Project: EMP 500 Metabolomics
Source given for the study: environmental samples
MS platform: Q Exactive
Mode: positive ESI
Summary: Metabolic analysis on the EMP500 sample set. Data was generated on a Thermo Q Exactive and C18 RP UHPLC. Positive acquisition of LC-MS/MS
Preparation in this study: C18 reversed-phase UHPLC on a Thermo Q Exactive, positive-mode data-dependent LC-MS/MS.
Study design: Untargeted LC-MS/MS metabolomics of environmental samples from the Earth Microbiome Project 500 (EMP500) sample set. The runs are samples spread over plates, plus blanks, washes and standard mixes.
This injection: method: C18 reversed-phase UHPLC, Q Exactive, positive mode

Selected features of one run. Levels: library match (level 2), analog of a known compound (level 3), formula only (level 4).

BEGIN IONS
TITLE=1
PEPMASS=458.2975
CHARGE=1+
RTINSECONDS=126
70.0654 34 C4H8N+
72.0810 24 C4H10N+
86.0965 100 C5H12N+
87.0997 6
116.0706 13 C5H10NO2+
127.0865 6 C6H11N2O+
141.1023 12 C7H13N2O+
155.1176 4
169.0971 8 C8H13N2O2+
183.1130 5 C9H15N2O2+
185.1650 7 C10H21N2O+
186.1238 54 C8H16N3O2+
200.1393 16 C9H18N3O2+
201.1234 17 C9H17N2O3+
214.1186 31 C9H16N3O3+
228.1344 7 C10H18N3O3+
229.1193 10 C10H17N2O4+
229.1547 31 C11H21N2O3+
230.1581 9
231.1704 6 C11H23N2O3+
245.1858 14 C12H25N2O3+
327.2026 7 C15H27N4O4+
END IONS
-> Ion C21H40N5O6+, likely [M+H]+ of C21H39N5O6; structure open.

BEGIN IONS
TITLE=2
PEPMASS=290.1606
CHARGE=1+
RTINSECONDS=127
72.0810 10 C4H10N+
73.0398 2 C2H5N2O+
97.0759 2 C5H9N2+
98.0600 2 C5H8NO+
114.1026 2 C5H12N3+
115.0865 38 C5H11N2O+
159.0552 31 C9H7N2O+
160.0380 2
177.0657 3 C9H9N2O2+
178.0498 36
179.0532 1
189.0658 3 C10H9N2O2+
230.1287 23 C13H16N3O+ loss of CH4N2O
231.1126 44 C13H15N2O2+ loss of CH5N3
232.1161 3
248.1390 3 C13H18N3O2+ loss of CH2N2
273.1341 36 C14H17N4O2+ loss of NH3
274.1375 3
290.1604 100 C14H20N5O2+ precursor
END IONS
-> Ion C14H20N5O2+, likely [M+H]+ of C14H19N5O2; structure open.

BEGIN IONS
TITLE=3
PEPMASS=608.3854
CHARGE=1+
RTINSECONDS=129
70.0654 10
72.0810 7
86.0965 13
87.0441 13 C4H7O2+
89.0597 100 C4H9O2+
107.0704 3
120.0808 7
131.0703 4
133.0859 61 C6H13O3+
136.0757 3
177.1121 17 C8H17O4+
187.1078 5
447.3477 3
END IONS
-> Ion formula C26H58NO14+; adduct and structure open. Likely class: Organooxygen compounds.

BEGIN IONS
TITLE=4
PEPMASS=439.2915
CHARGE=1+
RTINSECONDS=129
70.0654 100 C4H8N+
72.0811 7 C4H10N+
86.0965 45 C5H12N+
98.0602 7 C5H8NO+
109.1011 10 C8H13+
110.0712 5 C5H8N3+
116.0707 5 C5H10NO2+
120.0811 4 C8H10N+
126.0551 8 C6H8NO2+
183.1493 46 C10H19N2O+
199.1809 4
211.1443 44 C11H19N2O2+
212.1476 3
229.1547 38 C11H21N2O3+
242.0851 11
270.0788 6
326.2071 32 C16H28N3O4+
422.2009 4
439.2926 9 C22H39N4O5+ precursor
END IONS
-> Ion C22H39N4O5+, likely [M+H]+ of C22H38N4O5; structure open. Likely class: Polypeptides.
Chance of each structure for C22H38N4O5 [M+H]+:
- 0.04 CC(C)CC(N)C(=O)N1CCCC1C(=O)N1CCCC1C(=O)NC(CC(C)C)C(=O)O
- 0.04 CCC(C)C(NC(=O)C1CCCN1C(=O)C1CCCN1C(=O)C(N)CC(C)C)C(=O)O (in silico)
- 0.03 CCC(C)C(N)C(=O)N1CCCC1C(=O)N1CCCC1C(=O)NC(C(=O)O)C(C)CC (in silico)
- 0.03 CCC(C)C(N)C(=O)N1CCCC1C(=O)N1CCCC1C(=O)NC(CC(C)C)C(=O)O (in silico)
- 0.86 none of these

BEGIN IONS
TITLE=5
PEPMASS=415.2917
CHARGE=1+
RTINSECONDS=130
70.0654 11 C4H8N+
72.0810 31 C4H10N+
86.0965 100 C5H12N+
87.0999 5
89.0596 6
113.1074 3
116.0707 10 C5H10NO2+
141.1022 20 C7H13N2O+
143.1180 8 C7H15N2O+
157.1337 15 C8H17N2O+
159.0917 7 C10H11N2+
171.1130 11 C8H15N2O2+
185.1287 17 C9H17N2O2+
185.1649 6 C10H21N2O+
187.0862 6 C11H11N2O+
199.1805 4
231.1706 6 C11H23N2O3+
239.1756 3
245.1860 10 C12H25N2O3+
272.1755 8
284.1967 6 C14H26N3O3+
300.1701 6
END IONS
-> Ion C20H39N4O5+, likely [M+H]+ of C20H38N4O5; structure open. Likely class: Polypeptides.
Chance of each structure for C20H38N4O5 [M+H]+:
- 0.07 CCC(C)C(NC(=O)C(NC(=O)C(NC(=O)C(C)N)C(C)CC)C(C)C)C(=O)O (in silico)
- 0.03 CCC(C)C(NC(=O)C(C)N)C(=O)NC(C(=O)NC(CC(C)C)C(=O)O)C(C)C (in silico)
- 0.90 none of these

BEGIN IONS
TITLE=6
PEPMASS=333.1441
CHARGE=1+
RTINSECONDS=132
136.0758 6 C8H10NO+
181.0497 7 C9H9O4+
195.0652 100 C10H11O4+
196.0683 4
204.0654 7 C11H10NO3+
231.0523 4
234.1252 6
246.0758 14 C13H12NO4+ loss of C4H9NO
258.0757 8 C14H12NO4+ loss of C3H9NO
261.0634 5
272.0906 3
273.0982 6
286.0706 33
287.0745 3
288.1223 17 C16H18NO4+ loss of CH3NO
300.0850 4
301.0938 65 C16H15NO5+•
302.0976 5
316.1175 59 C17H18NO5+ loss of NH3
317.1216 5
END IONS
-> Tentative composition C17H21N2O5+.

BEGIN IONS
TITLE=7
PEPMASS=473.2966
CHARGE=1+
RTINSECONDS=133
70.0654 3
72.0810 6 C4H10N+
86.0965 100 C5H12N+
132.1019 5 C6H14NO2+
185.1647 4
199.1805 39 C11H23N2O+
201.1234 5 C9H17N2O3+
227.1755 15 C12H23N2O2+
229.1183 5 C10H17N2O4+
243.1337 5 C11H19N2O4+
247.1287 10 C10H19N2O5+
342.2021 5 C16H28N3O5+
END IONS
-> Ion C22H41N4O7+, likely [M+H]+ of C22H40N4O7; structure open.

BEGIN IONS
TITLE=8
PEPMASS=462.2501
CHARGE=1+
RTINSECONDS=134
70.0654 16 C4H8N+
72.0811 8 C4H10N+
86.0965 17 C5H12N+
116.0708 6 C5H10NO2+
120.0809 6 C8H10N+
130.0651 20 C9H8N+
146.0599 11 C9H8NO+
159.0917 10 C10H11N2+
170.0603 3
174.0551 9 C10H8NO2+
187.0865 6 C11H11N2O+
207.1133 3
213.1026 4 C13H13N2O+
215.1181 100 C13H15N2O+
216.1215 8
229.1552 5 C11H21N2O3+
230.1282 3
231.1130 45 C13H15N2O2+
270.1601 8 C16H20N3O+
327.1827 3
444.2402 11 C26H30N5O2+ loss of H2O
462.2502 67 C26H32N5O3+ precursor
END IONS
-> Ion C26H32N5O3+, likely [M+H]+ of C26H31N5O3; structure open. Likely class: Indoles and derivatives.
Chance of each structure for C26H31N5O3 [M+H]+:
- 0.11 O=C(Cc1c[nH]c2ccccc12)NCCCNCCCNC(=O)Cc1c[nH]c2ccc(O)cc12 (in silico)
- 0.04 O=C(Cc1c[nH]c2ccccc12)NCCCNCCCNC(=O)Cc1c[nH]c2cccc(O)c12 (in silico)
- 0.85 none of these

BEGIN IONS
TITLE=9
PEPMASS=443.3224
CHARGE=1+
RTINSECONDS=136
55.0549 3
70.0655 14 C4H8N+
72.0810 86 C4H10N+
86.0965 100 C5H12N+
87.0441 3
116.0707 5 C5H10NO2+
120.0809 17 C8H10N+
132.1020 4 C6H14NO2+
136.0761 4 C8H10NO+
171.1493 9 C9H19N2O+
185.1649 64 C10H21N2O+
199.1441 11 C10H19N2O2+
213.1598 47 C11H21N2O2+
214.1630 4
219.1381 11 C14H19O2+
231.1701 34 C11H23N2O3+
245.1861 10 C12H25N2O3+
249.1238 4
312.2281 7 C16H30N3O3+
END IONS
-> Ion C22H43N4O5+, likely [M+H]+ of C22H42N4O5; structure open. Likely class: Polypeptides.

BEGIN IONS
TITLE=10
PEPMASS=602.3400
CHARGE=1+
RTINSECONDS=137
70.0654 21 C4H8N+
72.0810 18 C4H10N+
84.0446 7 C4H6NO+
86.0965 100 C5H12N+
102.0550 12 C4H8NO2+
110.0710 4 C5H8N3+
120.0810 5 C8H10N+
132.1021 6 C6H14NO2+
183.1131 14 C9H15N2O2+
197.1284 10 C10H17N2O2+
201.1234 37 C9H17N2O3+
211.1081 9 C10H15N2O3+
215.1393 17 C10H19N2O3+
229.1184 34 C10H17N2O4+
243.1338 48 C11H19N2O4+
261.1443 5 C11H21N2O5+
324.1920 9 C16H26N3O4+
342.2029 11 C16H28N3O5+
374.2294 5 C17H32N3O6+
END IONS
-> Ion C27H48N5O10+, likely [M+H]+ of C27H47N5O10; structure open.

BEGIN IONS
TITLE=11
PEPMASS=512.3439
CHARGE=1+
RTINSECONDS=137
70.0654 15 C4H8N+
72.0810 18 C4H10N+
86.0965 100 C5H12N+
110.0715 5 C5H8N3+
116.0706 31 C5H10NO2+
120.0809 3
136.0758 4 C8H10NO+
143.1180 42 C7H15N2O+
171.1129 85 C8H15N2O2+
172.1164 4
199.1807 10 C11H23N2O+
227.1756 7 C12H23N2O2+
229.1548 17 C11H21N2O3+
239.1756 17 C13H23N2O2+
284.1964 85 C14H26N3O3+
285.2002 6
369.2857 11 C19H37N4O3+
397.2811 11 C20H37N4O4+
END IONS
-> Ion C25H46N5O6+, likely [M+H]+ of C25H45N5O6; structure open.

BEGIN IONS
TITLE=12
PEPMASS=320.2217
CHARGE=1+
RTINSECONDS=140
70.0654 6 C4H8N+
72.0810 4 C4H10N+
86.0964 11 C5H12N+
110.0963 6 C7H12N+
120.0807 4 C8H10N+
128.1070 100 C7H14NO+
133.1013 6 C10H13+
320.2217 94 C19H30NO3+ precursor
END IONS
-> Ion formula C19H30NO3+; adduct and structure open.

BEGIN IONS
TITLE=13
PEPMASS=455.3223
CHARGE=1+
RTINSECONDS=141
70.0654 55 C4H8N+
72.0810 8 C4H10N+
86.0965 100 C5H12N+
87.0997 6
116.0706 37 C5H10NO2+
183.1492 7 C10H19N2O+
199.1804 51 C11H23N2O+
211.1445 5 C11H19N2O2+
227.1755 61 C12H23N2O2+
229.1547 68 C11H21N2O3+
230.1577 5
340.2583 11 C18H34N3O3+
END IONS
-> Ion C23H43N4O5+, likely [M+H]+ of C23H42N4O5; structure open. Likely class: Polypeptides.

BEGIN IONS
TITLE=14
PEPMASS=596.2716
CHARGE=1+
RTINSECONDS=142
70.0654 85 C4H8N+
86.0965 12 C5H12N+
120.0808 68 C8H10N+
141.1020 7 C7H13N2O+
166.0865 7 C9H12NO2+
167.0817 6 C8H11N2O2+
169.0971 12 C8H13N2O2+
185.0921 43 C8H13N2O3+
191.1178 15 C11H15N2O+
195.0763 7 C9H11N2O3+
196.0608 10
213.0871 64 C9H13N2O4+
217.1334 22 C13H17N2O+
224.1033 14 C10H14N3O3+
245.1284 13 C14H17N2O2+
266.1134 23 C12H16N3O4+
284.1236 100 C12H18N3O5+
295.1286 7 C14H19N2O5+
313.1541 18 C18H21N2O3+
392.1818 18 C19H26N3O6+
403.1969 10 C20H27N4O5+
431.1918 14 C21H27N4O6+
END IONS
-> Ion C30H38N5O8+, likely [M+H]+ of C30H37N5O8; structure open. Likely class: Polypeptides.
Chance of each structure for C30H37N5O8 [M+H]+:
- 0.23 CC(NC(=O)C1CCCN1C(=O)C(N)CC(=O)O)C(=O)NC(Cc1ccccc1)C(=O)NC(Cc1ccccc1)C(=O)O (in silico)
- 0.77 none of these

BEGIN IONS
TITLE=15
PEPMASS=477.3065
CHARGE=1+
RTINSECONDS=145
55.0547 3
72.0810 100 C4H10N+
86.0965 46 C5H12N+
120.0808 18 C8H10N+
166.0863 18 C9H12NO2+
171.1492 7 C9H19N2O+
185.1649 60 C10H21N2O+
199.1438 4
213.1598 60 C11H21N2O2+
219.1496 4
265.1543 43 C14H21N2O3+
266.1586 3
267.2058 3
312.2271 8 C16H30N3O3+
477.3037 4 C25H41N4O5+ precursor
END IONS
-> Ion C25H41N4O5+, likely [M+H]+ of C25H40N4O5; structure open. Likely class: Polypeptides.
Chance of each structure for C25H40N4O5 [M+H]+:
- 0.19 CCC(C)C(N)C(=O)NC(C(=O)NC(C(=O)NC(Cc1ccccc1)C(=O)O)C(C)C)C(C)C (in silico)
- 0.03 CC(C)CC(N)C(=O)NC(C(=O)NC(C(=O)NC(Cc1ccccc1)C(=O)O)C(C)C)C(C)C (in silico)
- 0.78 none of these

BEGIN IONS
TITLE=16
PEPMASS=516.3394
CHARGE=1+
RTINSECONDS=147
70.0654 24 C4H8N+
72.0810 30 C4H10N+
74.0605 8 C3H8NO+
81.0701 6 C6H9+
83.0497 4 C5H7O+
84.0811 4 C5H10N+
86.0965 100 C5H12N+
89.0599 6
116.0710 6 C5H10NO2+
120.0810 6 C8H10N+
133.0860 7
143.1176 30 C7H15N2O+
155.1434 18 C10H19O+
171.1133 16 C8H15N2O2+
187.1448 8 C9H19N2O2+
201.1226 5 C9H17N2O3+
215.1400 23 C10H19N2O3+
233.1505 15 C10H21N2O4+
284.1967 6 C14H26N3O3+
322.1943 5
385.2448 6 C18H33N4O5+
500.8670 4
END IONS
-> Ion C24H46N5O7+, likely [M+H]+ of C24H45N5O7; structure open. Likely class: Carboxylic acids and derivatives.

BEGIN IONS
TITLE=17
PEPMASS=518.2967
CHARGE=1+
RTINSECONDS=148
60.0447 3
86.0965 100 C5H12N+
87.0553 4 C3H7N2O+
128.1069 4 C7H14NO+
159.0917 7 C10H11N2+
173.1285 100 C8H17N2O2+
174.1322 5
188.0706 45 C11H10NO2+
201.1233 67 C9H17N2O3+
202.1263 4
205.0972 44 C11H13N2O2+
206.1006 3
269.1859 4
314.2065 13 C15H28N3O4+
318.1808 44 C17H24N3O3+
319.1844 4
END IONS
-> Ion C26H40N5O6+, likely [M+H]+ of C26H39N5O6; structure open. Likely class: Polypeptides.

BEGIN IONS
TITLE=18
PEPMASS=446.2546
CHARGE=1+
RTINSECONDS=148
130.0651 24 C9H8N+
159.0916 6 C10H11N2+
215.1180 100 C13H15N2O+
216.1214 7
446.2551 49 C26H32N5O2+ precursor
END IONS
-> Ion formula C26H32N5O2+; adduct and structure open. Likely class: Indoles and derivatives.

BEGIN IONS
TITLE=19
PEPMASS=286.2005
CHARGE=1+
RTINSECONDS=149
60.0812 12 C3H10N+
72.0811 10 C4H10N+
85.0285 100 C4H5O2+
97.1012 3
125.0961 8 C8H13O+
148.0038 11
222.9000 3
227.1280 14 C12H19O4+ loss of C3H9N
240.9098 16
286.2005 37 C15H28NO4+ precursor
END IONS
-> Fragments are those of a acylcarnitine. Mass fits CAR 8:1, C15H27NO4, as [M+H]+.

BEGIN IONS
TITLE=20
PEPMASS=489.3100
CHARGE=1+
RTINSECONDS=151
70.0654 51 C4H8N+
72.0811 18 C4H10N+
86.0965 100 C5H12N+
89.0597 13
104.0527 5
110.0712 3
116.0706 34 C5H10NO2+
120.0808 46 C8H10N+
133.0860 5
159.0920 4
199.1805 12 C11H23N2O+
227.1749 5 C12H23N2O2+
229.1548 16 C11H21N2O3+
233.1651 36 C14H21N2O+
234.1690 5
261.1596 36 C15H21N2O2+
263.1394 29 C14H19N2O3+
365.1713 3
385.2015 3
END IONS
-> Ion C26H41N4O5+, likely [M+H]+ of C26H40N4O5; structure open. Likely class: Polypeptides.
Chance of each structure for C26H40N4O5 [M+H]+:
- 0.09 CCC(C)C(N)C(=O)NC(Cc1ccccc1)C(=O)NC(C(=O)N1CCCC1C(=O)O)C(C)CC (in silico)
- 0.03 CCC(C)C(N)C(=O)NC(Cc1ccccc1)C(=O)NC(CC(C)C)C(=O)N1CCCC1C(=O)O (in silico)
- 0.03 CCC(C)C(NC(=O)C(Cc1ccccc1)NC(=O)C(N)CC(C)C)C(=O)N1CCCC1C(=O)O (in silico)
- 0.85 none of these

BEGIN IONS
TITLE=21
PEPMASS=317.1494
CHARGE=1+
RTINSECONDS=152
69.0703 15 C5H9+
81.0700 19 C6H9+
86.0966 19 C5H12N+
91.0541 18 C7H7+
93.0699 17 C7H9+
95.0857 8 C7H11+
99.0439 8 C5H7O2+
107.0857 16 C8H11+
121.1014 13 C9H13+
131.0857 17 C10H11+
136.0757 27 C8H10NO+
143.0858 9 C11H11+
145.1010 8 C11H13+
148.0757 71 C9H10NO+
166.0864 89 C9H12NO2+
167.1061 8 C10H15O2+
194.0811 100 C10H12NO3+
229.1339 41 C14H17N2O+ loss of C3H4O3
257.1287 21 C15H17N2O2+ loss of C2H4O2
271.1432 35 C16H19N2O2+ loss of CH2O2
289.1537 20 C16H21N2O3+ loss of CO
299.1372 21
END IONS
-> Ion formula C17H21N2O4+; adduct and structure open.

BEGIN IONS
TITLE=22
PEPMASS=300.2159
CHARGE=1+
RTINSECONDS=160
60.0812 10 C3H10N+
85.0285 100 C4H5O2+
89.0596 4
111.1169 3
121.1012 4 C9H13+
139.1116 7 C9H15O+
241.1433 17 C13H21O4+ loss of C3H9N
300.2163 63 C16H30NO4+ precursor
END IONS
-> Fragments are those of a acylcarnitine. Mass fits CAR 9:1, C16H29NO4, as [M+H]+.

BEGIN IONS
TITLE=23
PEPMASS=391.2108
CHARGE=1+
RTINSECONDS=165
57.0703 8 C4H9+
71.0858 14 C5H11+
81.0702 5 C6H9+
95.0490 4 C6H7O+
149.0234 90 C8H5O3+
167.0338 8 C8H7O4+
236.1649 12
373.1992 9 C20H30NaO5+ loss of H2O
374.2346 5
391.2098 100 C20H32NaO6+ precursor
END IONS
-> Ion C20H32NaO6+, likely [M+Na]+ of C20H32O6; structure open.

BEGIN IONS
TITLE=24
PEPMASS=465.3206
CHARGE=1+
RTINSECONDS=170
57.0704 21 C4H9+ from *CC(C)C
81.0700 100 C6H9+
86.0965 33
99.0804 17 C6H11O+
107.0854 23 C8H11+
109.1013 50 C8H13+
140.0685 30
159.1167 15 C12H15+
173.0961 35 C12H13O+
179.1434 18 C12H19O+
181.1588 21 C12H21O+
187.1117 24 C13H15O+
191.1067 28 C12H15O2+
249.1476 23 C15H21O3+
265.1589 19
283.1694 24
306.1329 17
313.2185 18
411.2889 18 C27H39O3+ loss of 3 H2O
429.2985 37 C27H41O4+ loss of 2 H2O
447.3063 29
465.3195 28 C27H45O6+ precursor
END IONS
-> [M+H]+ of Ponasterone A (C27H44O6); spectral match. CC(C)CCC(O)C(C)(O)C1CCC2(O)C3=CC(=O)C4CC(O)C(O)CC4(C)C3CCC12C. Class: Lipids and lipid-like molecules / Steroids and steroid derivatives.

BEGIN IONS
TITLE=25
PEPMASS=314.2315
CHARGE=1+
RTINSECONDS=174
60.0812 10 C3H10N+
69.0702 3
81.0700 3
85.0285 100 C4H5O2+
109.0649 3
109.1012 4 C8H13+
144.1021 4
153.1275 7 C10H17O+
255.1588 15 C14H23O4+ loss of C3H9N
314.2319 60 C17H32NO4+ precursor
END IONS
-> Level 3: CAR 10:1 | C17H31NO4 | [M+H]+.
